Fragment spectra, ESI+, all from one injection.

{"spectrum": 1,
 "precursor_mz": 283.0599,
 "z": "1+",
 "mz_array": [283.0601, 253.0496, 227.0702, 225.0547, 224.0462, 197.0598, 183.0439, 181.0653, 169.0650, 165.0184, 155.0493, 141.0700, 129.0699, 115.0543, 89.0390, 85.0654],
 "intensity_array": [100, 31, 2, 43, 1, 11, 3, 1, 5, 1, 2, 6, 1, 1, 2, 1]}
Ion C16H11O5+, likely [M+H]+ of C16H10O5; structure open. Likely class: Isoflavonoids. Confidence 1.00. Energy setting: 27.5.
Structure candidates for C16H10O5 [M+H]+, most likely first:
Pseudobaptigenin, O=c1c(-c2ccc3c(c2)OCO3)coc2cc(O)ccc12: 21%
Dehydromaackiain, Oc1ccc2c(c1)OCc1c-2oc2cc3c(cc12)OCO3: 6%
not listed: 73%
Annotated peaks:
m/z 283.0601 C16H11O5+ (precursor)
m/z 253.0496 C15H9O4+
m/z 227.0702 C14H11O3+
m/z 225.0547 C14H9O3+
m/z 197.0598 C13H9O2+
m/z 183.0439 C12H7O2+
m/z 169.0650 C12H9O+

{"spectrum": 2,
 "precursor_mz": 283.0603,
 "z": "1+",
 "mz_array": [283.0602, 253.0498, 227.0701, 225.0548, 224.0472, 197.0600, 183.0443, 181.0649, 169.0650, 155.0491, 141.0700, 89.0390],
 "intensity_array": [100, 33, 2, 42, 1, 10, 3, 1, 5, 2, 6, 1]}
Ion C16H11O5+, likely [M+H]+ of C16H10O5; structure open. Likely class: Isoflavonoids. Confidence 1.00. Energy setting: 27.5.
Structure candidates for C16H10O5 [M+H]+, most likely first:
Pseudobaptigenin, O=c1c(-c2ccc3c(c2)OCO3)coc2cc(O)ccc12: 21%
Dehydromaackiain, Oc1ccc2c(c1)OCc1c-2oc2cc3c(cc12)OCO3: 6%
not listed: 73%
Annotated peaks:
m/z 283.0602 C16H11O5+ (precursor)
m/z 253.0498 C15H9O4+
m/z 227.0701 C14H11O3+
m/z 225.0548 C14H9O3+
m/z 197.0600 C13H9O2+
m/z 183.0443 C12H7O2+
m/z 169.0650 C12H9O+

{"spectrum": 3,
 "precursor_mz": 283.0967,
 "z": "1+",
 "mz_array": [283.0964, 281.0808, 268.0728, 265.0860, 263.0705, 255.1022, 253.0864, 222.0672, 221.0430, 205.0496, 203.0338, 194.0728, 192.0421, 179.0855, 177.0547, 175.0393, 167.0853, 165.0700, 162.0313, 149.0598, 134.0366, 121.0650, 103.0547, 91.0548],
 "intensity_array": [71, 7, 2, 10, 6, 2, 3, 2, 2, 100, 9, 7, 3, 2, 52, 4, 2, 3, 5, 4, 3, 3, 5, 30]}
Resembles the [M+H-H2O]+ spectrum of 3-[2-(phenylmethoxy)phenyl]prop-2-enoic acid (O=C(O)C=Cc1ccccc1OCc1ccccc1, m/z 237.0910); the precursor differs by +CH2O2. That gives C17H15O4+. The link is tentative. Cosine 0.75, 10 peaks. Energy setting: 27.5.
Annotated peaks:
m/z 283.0964 C17H15O4+ (precursor)
m/z 265.0860 C17H13O3+
m/z 255.1022 C16H15O3+
m/z 205.0496 C11H9O4+
m/z 177.0547 C10H9O3+
m/z 165.0700 C13H9+
m/z 149.0598 C9H9O2+
m/z 103.0547 C8H7+
m/z 91.0548 C7H7+

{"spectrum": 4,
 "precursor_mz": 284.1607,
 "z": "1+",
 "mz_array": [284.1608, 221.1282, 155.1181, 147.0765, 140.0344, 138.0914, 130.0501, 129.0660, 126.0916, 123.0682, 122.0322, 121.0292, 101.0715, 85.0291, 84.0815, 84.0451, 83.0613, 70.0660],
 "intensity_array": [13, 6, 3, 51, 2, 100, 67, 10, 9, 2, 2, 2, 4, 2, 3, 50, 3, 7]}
Ion formula probably C13H22N3O4+. Confidence 0.65. Energy setting: 27.5.
Annotated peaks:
m/z 284.1608 C13H22N3O4+ (precursor)
m/z 221.1282 C12H17N2O2+
m/z 147.0765 C5H11N2O3+
m/z 138.0914 C8H12NO+
m/z 130.0501 C5H8NO3+
m/z 129.0660 C5H9N2O2+
m/z 126.0916 C7H12NO+
m/z 101.0715 C4H9N2O+
m/z 84.0451 C4H6NO+
m/z 70.0660 C4H8N+

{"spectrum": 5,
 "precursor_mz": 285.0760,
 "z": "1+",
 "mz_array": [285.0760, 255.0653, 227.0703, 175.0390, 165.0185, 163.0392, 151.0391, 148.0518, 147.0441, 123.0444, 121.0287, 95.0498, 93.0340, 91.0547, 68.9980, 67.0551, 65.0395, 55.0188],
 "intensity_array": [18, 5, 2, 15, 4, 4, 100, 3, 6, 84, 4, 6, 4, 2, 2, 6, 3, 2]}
inermin, C16H12O5, [M+H]+, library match (level 2). SMILES Oc1ccc2c(c1)OCC1c3cc4c(cc3OC21)OCO4 A positional isomer or stereoisomer could give the same spectrum. Belongs to Isoflavonoids. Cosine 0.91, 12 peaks. Energy setting: 27.5.
Annotated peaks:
m/z 285.0760 C16H13O5+ (precursor)
m/z 255.0653 C15H11O4+
m/z 227.0703 C14H11O3+
m/z 175.0390 C10H7O3+
m/z 163.0392 C9H7O3+
m/z 151.0391 C8H7O3+
m/z 147.0441 C9H7O2+
m/z 123.0444 C7H7O2+
m/z 121.0287 C7H5O2+
m/z 95.0498 C6H7O+
m/z 93.0340 C6H5O+
m/z 67.0551 C5H7+

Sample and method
Study organism: Amorpha fruticosa
MS platform: Q Exactive
Project: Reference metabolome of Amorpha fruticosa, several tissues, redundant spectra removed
